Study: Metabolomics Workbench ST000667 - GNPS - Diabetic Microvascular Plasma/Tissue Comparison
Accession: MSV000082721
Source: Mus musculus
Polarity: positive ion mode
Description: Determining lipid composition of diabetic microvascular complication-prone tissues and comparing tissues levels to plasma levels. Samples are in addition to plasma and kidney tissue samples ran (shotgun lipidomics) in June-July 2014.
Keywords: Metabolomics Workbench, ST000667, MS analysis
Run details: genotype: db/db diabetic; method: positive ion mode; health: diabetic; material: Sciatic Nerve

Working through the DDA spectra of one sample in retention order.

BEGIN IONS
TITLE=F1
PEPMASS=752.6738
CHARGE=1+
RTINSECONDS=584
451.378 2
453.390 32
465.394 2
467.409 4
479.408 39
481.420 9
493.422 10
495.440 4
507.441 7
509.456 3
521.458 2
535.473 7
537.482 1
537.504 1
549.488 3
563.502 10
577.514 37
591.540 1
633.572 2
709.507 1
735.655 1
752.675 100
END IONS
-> Lipid: TG 43:1 (C46H86O6, [M+NH4]+).
Annotated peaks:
- 752.675 precursor
- 563.502 C36H67O4+
- 549.488 C35H65O4+
- 535.473 C34H63O4+
- 521.458 C33H61O4+
- 509.456 C32H61O4+
- 507.441 C32H59O4+
- 495.440 C31H59O4+
- 479.408 C30H55O4+
- 467.409 C29H55O4+
- 465.394 C29H53O4+
- 451.378 C28H51O4+

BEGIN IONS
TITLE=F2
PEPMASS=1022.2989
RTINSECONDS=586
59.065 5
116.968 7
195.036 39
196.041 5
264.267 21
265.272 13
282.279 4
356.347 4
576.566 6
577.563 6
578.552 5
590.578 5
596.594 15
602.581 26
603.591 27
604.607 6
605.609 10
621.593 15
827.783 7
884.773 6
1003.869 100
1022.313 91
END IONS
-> Unknown.

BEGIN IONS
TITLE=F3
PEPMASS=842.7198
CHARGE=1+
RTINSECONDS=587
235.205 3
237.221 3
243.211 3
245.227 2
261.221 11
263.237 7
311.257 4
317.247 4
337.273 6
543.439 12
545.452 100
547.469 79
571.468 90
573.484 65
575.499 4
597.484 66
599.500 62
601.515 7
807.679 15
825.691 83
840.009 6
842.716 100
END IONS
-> Lipid: TG 50:5 (C53H92O6, [M+NH4]+). Sum composition; the individual chains are not resolved.
Annotated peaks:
- 842.716 precursor
- 543.439 C35H59O4+
- 337.273 C21H37O3+
- 311.257 C19H35O3+
- 263.237 C18H31O+
- 261.221 C18H29O+

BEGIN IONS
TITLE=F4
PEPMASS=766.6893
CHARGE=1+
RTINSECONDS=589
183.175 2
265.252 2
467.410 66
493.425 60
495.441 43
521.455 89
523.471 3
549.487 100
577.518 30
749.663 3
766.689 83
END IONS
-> Level 3: TG 44:1 | C47H88O6 | [M+NH4]+.
Annotated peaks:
- 766.689 precursor
- 577.518 C37H69O4+
- 549.487 C35H65O4+
- 521.455 C33H61O4+
- 495.441 C31H59O4+
- 493.425 C31H57O4+
- 467.410 C29H55O4+

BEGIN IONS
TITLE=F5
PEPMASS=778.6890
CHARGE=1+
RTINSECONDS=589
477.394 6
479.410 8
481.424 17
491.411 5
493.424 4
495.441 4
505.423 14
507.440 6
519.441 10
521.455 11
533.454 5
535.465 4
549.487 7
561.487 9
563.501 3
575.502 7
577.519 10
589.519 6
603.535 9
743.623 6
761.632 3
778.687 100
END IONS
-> [M+NH4]+ of TG 45:2, C48H88O6 (rule-based lipid annotation).
Annotated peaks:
- 778.687 precursor
- 603.535 C39H71O4+
- 589.519 C38H69O4+
- 577.519 C37H69O4+
- 575.502 C37H67O4+
- 563.501 C36H67O4+
- 561.487 C36H65O4+
- 549.487 C35H65O4+
- 533.454 C34H61O4+
- 521.455 C33H61O4+
- 519.441 C33H59O4+
- 507.440 C32H59O4+
- 505.423 C32H57O4+
- 495.441 C31H59O4+
- 493.424 C31H57O4+
- 491.411 C31H55O4+
- 481.424 C30H57O4+
- 479.410 C30H55O4+
- 477.394 C30H53O4+

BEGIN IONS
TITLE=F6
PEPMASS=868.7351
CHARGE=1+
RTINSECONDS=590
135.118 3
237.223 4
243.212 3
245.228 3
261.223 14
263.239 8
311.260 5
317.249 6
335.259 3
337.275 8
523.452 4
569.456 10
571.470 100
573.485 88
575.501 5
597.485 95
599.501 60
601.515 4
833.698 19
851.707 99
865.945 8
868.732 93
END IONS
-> triacylglycerol; TG 52:6; C55H94O6; [M+NH4]+.
Annotated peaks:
- 868.732 precursor
- 833.698 C55H93O5+ loss of H2O + NH3
- 599.501 C39H67O4+
- 597.485 C39H65O4+
- 575.501 C37H67O4+
- 573.485 C37H65O4+
- 571.470 C37H63O4+
- 569.456 C37H61O4+
- 337.275 C21H37O3+
- 317.249 C21H33O2+
- 311.260 C19H35O3+
- 263.239 C18H31O+
- 261.223 C18H29O+

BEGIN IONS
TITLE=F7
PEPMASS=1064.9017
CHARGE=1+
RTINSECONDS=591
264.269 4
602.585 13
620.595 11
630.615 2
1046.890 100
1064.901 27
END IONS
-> Ion C64H122NO10+, likely [M+H]+ of C64H121NO10; structure open. Class: Sphingolipids.
Annotated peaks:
- 1064.901 precursor
- 1046.890 C64H120NO9+ loss of H2O
- 620.595 C40H78NO3+
- 602.585 C40H76NO2+
Chance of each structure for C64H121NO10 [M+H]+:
- CCCCCCC=CCCCCCCCCCC(=O)OC1C(OCC(NC(=O)C(O)CCCCCCCCCCCCCCCCCCCC)C(O)C=CCCCCCCCCCCCCC)OC(CO)C(O)C1O: 0.29
- none of these: 0.71

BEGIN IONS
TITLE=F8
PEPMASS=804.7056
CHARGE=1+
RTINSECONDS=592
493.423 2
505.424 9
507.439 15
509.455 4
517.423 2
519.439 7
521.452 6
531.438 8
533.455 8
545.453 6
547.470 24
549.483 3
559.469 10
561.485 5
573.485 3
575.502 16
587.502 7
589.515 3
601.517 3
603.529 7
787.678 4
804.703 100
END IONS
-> Level 3: TG 47:3 | C50H90O6 | [M+NH4]+.
Annotated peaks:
- 804.703 precursor
- 787.678 C50H91O6+ loss of NH3
- 601.517 C39H69O4+
- 587.502 C38H67O4+
- 575.502 C37H67O4+
- 573.485 C37H65O4+
- 561.485 C36H65O4+
- 559.469 C36H63O4+
- 547.470 C35H63O4+
- 533.455 C34H61O4+
- 519.439 C33H59O4+
- 517.423 C33H57O4+
- 509.455 C32H61O4+
- 507.439 C32H59O4+
- 505.424 C32H57O4+
- 493.423 C31H57O4+

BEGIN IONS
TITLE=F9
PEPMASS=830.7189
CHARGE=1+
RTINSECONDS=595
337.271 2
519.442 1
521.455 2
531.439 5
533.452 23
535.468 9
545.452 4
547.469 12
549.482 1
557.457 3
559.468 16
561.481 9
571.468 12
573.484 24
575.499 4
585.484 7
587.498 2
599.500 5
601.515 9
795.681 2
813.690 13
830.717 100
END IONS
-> Level 4: C52H96NO6+.
Annotated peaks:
- 830.717 precursor
- 599.500 C39H67O4+
- 557.457 C36H61O4+
- 531.439 C34H59O4+
- 521.455 C33H61O4+
- 519.442 C33H59O4+

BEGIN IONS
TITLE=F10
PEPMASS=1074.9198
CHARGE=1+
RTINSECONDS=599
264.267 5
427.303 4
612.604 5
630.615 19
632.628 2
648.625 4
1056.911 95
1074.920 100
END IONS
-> Ion C66H124NO9+, likely [M+H]+ of C66H123NO9; structure open. Class: Sphingolipids.
Annotated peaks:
- 1074.920 precursor
- 1056.911 C66H122NO8+ loss of H2O
- 264.267 C18H34N+
Chance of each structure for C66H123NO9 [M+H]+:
- CCCCCCC=CCCCCCCCCCC(=O)OC1C(OCC(NC(=O)CCCCCCCCCCCCCC=CCCCCCCCC)C(O)C=CCCCCCCCCCCCCC)OC(CO)C(O)C1O (in silico): 0.17
- none of these: 0.83

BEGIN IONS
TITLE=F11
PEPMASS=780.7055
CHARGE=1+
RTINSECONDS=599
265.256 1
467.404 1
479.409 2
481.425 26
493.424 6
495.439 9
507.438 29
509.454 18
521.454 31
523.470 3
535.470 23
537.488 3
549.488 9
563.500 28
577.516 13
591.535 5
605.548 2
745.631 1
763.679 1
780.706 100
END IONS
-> triacylglycerol; TG 45:1; C48H90O6; [M+NH4]+.
Annotated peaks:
- 780.706 precursor
- 763.679 C48H91O6+ loss of NH3
- 605.548 C39H73O4+
- 591.535 C38H71O4+
- 577.516 C37H69O4+
- 563.500 C36H67O4+
- 549.488 C35H65O4+
- 537.488 C34H65O4+
- 535.470 C34H63O4+
- 523.470 C33H63O4+
- 521.454 C33H61O4+
- 509.454 C32H61O4+
- 507.438 C32H59O4+
- 495.439 C31H59O4+
- 493.424 C31H57O4+
- 481.425 C30H57O4+
- 479.409 C30H55O4+

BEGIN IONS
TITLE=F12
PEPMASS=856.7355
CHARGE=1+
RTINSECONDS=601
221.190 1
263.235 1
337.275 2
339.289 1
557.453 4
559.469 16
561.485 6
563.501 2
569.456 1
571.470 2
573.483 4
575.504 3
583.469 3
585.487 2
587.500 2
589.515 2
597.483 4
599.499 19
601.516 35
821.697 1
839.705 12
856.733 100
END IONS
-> Composition C54H98NO6+; not identified further. Class: Glycerolipids.
Annotated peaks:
- 856.733 precursor
- 601.516 C39H69O4+
- 585.487 C38H65O4+
- 583.469 C38H63O4+
- 575.504 C37H67O4+
- 571.470 C37H63O4+
- 563.501 C36H67O4+
- 561.485 C36H65O4+
- 559.469 C36H63O4+
- 557.453 C36H61O4+
- 337.275 C21H37O3+

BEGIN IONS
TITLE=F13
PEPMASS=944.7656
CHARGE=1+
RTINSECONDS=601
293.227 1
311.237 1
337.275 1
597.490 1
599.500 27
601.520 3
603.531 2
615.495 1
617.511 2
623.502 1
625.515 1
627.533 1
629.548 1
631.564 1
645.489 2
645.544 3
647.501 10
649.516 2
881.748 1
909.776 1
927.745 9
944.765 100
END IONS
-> Lipid: TG 58:10 (C61H98O6, [M+NH4]+).
Annotated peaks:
- 944.765 precursor
- 927.745 C61H99O6+ loss of NH3
- 649.516 C43H69O4+
- 647.501 C43H67O4+
- 645.544 C41H73O5+
- 645.489 C43H65O4+
- 623.502 C41H67O4+
- 617.511 C39H69O5+
- 601.520 C39H69O4+
- 599.500 C39H67O4+
- 337.275 C21H37O3+
- 311.237 C22H31O+

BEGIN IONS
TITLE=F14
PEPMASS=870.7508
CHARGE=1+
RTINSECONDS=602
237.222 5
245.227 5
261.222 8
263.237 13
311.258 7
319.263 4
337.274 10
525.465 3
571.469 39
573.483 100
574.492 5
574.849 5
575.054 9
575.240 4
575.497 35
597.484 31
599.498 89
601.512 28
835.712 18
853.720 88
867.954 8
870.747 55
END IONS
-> Formula only (level 4): ion C55H100NO6+; adduct uncertain.
Annotated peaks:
- 870.747 precursor
- 597.484 C39H65O4+
- 337.274 C21H37O3+
- 319.263 C21H35O2+
- 311.258 C19H35O3+
- 263.237 C18H31O+
- 261.222 C18H29O+
- 245.227 C18H29+
- 237.222 C16H29O+

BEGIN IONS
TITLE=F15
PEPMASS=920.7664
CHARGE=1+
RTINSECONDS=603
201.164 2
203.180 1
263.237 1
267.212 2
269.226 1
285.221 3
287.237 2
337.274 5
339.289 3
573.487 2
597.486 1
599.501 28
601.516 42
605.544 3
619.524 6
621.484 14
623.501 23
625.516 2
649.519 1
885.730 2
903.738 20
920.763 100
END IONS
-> The ion is best explained as C59H102NO6+.
Annotated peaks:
- 920.763 precursor
- 625.516 C41H69O4+
- 623.501 C41H67O4+
- 621.484 C41H65O4+
- 601.516 C39H69O4+
- 599.501 C39H67O4+
- 573.487 C37H65O4+
- 339.289 C21H39O3+
- 337.274 C21H37O3+
- 285.221 C20H29O+
- 267.212 C20H27+

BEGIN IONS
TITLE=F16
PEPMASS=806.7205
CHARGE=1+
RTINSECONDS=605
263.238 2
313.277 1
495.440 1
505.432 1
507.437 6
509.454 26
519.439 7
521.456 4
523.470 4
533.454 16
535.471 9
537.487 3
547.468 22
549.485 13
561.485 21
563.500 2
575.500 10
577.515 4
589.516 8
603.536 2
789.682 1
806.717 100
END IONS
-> triacylglycerol; TG 47:2; C50H92O6; [M+NH4]+.
Annotated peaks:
- 806.717 precursor
- 603.536 C39H71O4+
- 589.516 C38H69O4+
- 575.500 C37H67O4+
- 563.500 C36H67O4+
- 561.485 C36H65O4+
- 549.485 C35H65O4+
- 537.487 C34H65O4+
- 535.471 C34H63O4+
- 533.454 C34H61O4+
- 523.470 C33H63O4+
- 521.456 C33H61O4+
- 519.439 C33H59O4+
- 509.454 C32H61O4+
- 263.238 C18H31O+

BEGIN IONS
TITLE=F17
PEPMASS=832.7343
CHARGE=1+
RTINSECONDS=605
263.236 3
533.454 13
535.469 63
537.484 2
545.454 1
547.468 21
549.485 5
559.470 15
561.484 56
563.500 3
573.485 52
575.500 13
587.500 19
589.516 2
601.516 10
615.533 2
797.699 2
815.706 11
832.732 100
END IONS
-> triacylglycerol; TG 49:3; C52H94O6; [M+NH4]+.
Annotated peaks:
- 832.732 precursor
- 587.500 C38H67O4+
- 575.500 C37H67O4+
- 573.485 C37H65O4+
- 559.470 C36H63O4+
- 549.485 C35H65O4+
- 535.469 C34H63O4+
- 533.454 C34H61O4+
- 263.236 C18H31O+

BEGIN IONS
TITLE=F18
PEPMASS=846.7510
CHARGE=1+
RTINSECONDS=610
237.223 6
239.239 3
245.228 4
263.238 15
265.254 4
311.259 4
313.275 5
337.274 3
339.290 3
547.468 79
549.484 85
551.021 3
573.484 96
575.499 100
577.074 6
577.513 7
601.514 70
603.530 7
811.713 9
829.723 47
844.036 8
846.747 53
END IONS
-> triacylglycerol; TG 50:3; C53H96O6; [M+NH4]+.
Annotated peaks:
- 846.747 precursor
- 811.713 C53H95O5+ loss of H2O + NH3
- 313.275 C19H37O3+
- 311.259 C19H35O3+
- 265.254 C18H33O+
- 263.238 C18H31O+
- 245.228 C18H29+
- 237.223 C16H29O+

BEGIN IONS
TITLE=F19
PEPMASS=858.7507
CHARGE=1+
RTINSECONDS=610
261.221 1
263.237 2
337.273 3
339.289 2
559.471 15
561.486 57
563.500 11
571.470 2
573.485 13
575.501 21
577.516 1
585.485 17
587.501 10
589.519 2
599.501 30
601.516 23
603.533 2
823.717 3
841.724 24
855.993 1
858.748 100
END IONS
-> [M+NH4]+ of TG 51:4, C54H96O6 (rule-based lipid annotation).
Annotated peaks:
- 858.748 precursor
- 841.724 C54H97O6+ loss of NH3
- 823.717 C54H95O5+ loss of H2O + NH3
- 601.516 C39H69O4+
- 599.501 C39H67O4+
- 589.519 C38H69O4+
- 587.501 C38H67O4+
- 585.485 C38H65O4+
- 575.501 C37H67O4+
- 573.485 C37H65O4+
- 571.470 C37H63O4+
- 561.486 C36H65O4+
- 559.471 C36H63O4+
- 337.273 C21H37O3+

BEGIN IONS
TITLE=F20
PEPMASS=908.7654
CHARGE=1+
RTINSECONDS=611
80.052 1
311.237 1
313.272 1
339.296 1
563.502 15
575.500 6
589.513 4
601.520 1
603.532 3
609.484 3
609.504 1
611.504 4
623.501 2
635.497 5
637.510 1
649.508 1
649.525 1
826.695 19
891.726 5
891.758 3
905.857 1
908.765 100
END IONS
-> Composition C58H102NO6+; not identified further. Class: Glycerolipids.
Annotated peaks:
- 908.765 precursor
- 826.695 C52H92NO6+ loss of C6H10
- 623.501 C41H67O4+
- 611.504 C40H67O4+
- 609.484 C40H65O4+
- 603.532 C39H71O4+
- 601.520 C39H69O4+
- 563.502 C36H67O4+
- 313.272 C19H37O3+
- 311.237 C22H31O+

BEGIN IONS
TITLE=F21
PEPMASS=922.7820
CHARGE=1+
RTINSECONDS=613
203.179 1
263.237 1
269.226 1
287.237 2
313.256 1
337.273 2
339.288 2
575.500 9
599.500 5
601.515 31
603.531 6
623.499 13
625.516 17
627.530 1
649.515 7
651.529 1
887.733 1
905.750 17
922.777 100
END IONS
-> Level 4: C59H104NO6+.
Annotated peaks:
- 922.777 precursor
- 625.516 C41H69O4+
- 599.500 C39H67O4+
- 575.500 C37H67O4+
- 339.288 C21H39O3+
- 337.273 C21H37O3+
- 287.237 C20H31O+
- 269.226 C20H29+

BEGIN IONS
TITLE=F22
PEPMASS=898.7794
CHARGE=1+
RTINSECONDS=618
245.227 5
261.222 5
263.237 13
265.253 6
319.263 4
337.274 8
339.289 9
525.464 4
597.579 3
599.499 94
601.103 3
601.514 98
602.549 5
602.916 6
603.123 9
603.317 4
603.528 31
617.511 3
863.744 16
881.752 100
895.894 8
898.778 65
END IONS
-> Level 4: C57H104NO6+.
Annotated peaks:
- 898.778 precursor
- 863.744 C57H99O5+ loss of H2O + NH3
- 602.549 C39H72NO3+
- 339.289 C21H39O3+
- 337.274 C21H37O3+
- 265.253 C18H33O+
- 263.237 C18H31O+
- 261.222 C18H29O+
- 245.227 C18H29+

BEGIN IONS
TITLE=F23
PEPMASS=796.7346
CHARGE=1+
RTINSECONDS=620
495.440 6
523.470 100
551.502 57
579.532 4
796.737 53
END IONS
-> Lipid: TG 46:0 (C49H94O6, [M+NH4]+). Only the total of carbons and double bonds is known.
Annotated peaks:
- 796.737 precursor
- 579.532 C37H71O4+
- 551.502 C35H67O4+
- 523.470 C33H63O4+
- 495.440 C31H59O4+

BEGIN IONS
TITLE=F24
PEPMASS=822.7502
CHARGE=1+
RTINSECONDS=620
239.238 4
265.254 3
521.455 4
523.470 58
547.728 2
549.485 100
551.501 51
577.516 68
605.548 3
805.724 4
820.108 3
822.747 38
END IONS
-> Level 3: TG 48:1 | C51H96O6 | [M+NH4]+.
Annotated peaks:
- 822.747 precursor
- 577.516 C37H69O4+
- 551.501 C35H67O4+
- 549.485 C35H65O4+
- 523.470 C33H63O4+
- 521.455 C33H61O4+

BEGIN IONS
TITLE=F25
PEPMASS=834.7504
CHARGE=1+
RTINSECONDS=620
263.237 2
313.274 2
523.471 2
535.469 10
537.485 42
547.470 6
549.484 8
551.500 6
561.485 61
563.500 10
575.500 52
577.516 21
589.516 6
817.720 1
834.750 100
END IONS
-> Lipid: TG 49:2 (C52H96O6, [M+NH4]+).
Annotated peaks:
- 834.750 precursor
- 577.516 C37H69O4+
- 575.500 C37H67O4+
- 563.500 C36H67O4+
- 561.485 C36H65O4+
- 547.470 C35H63O4+
- 537.485 C34H65O4+
- 535.469 C34H63O4+
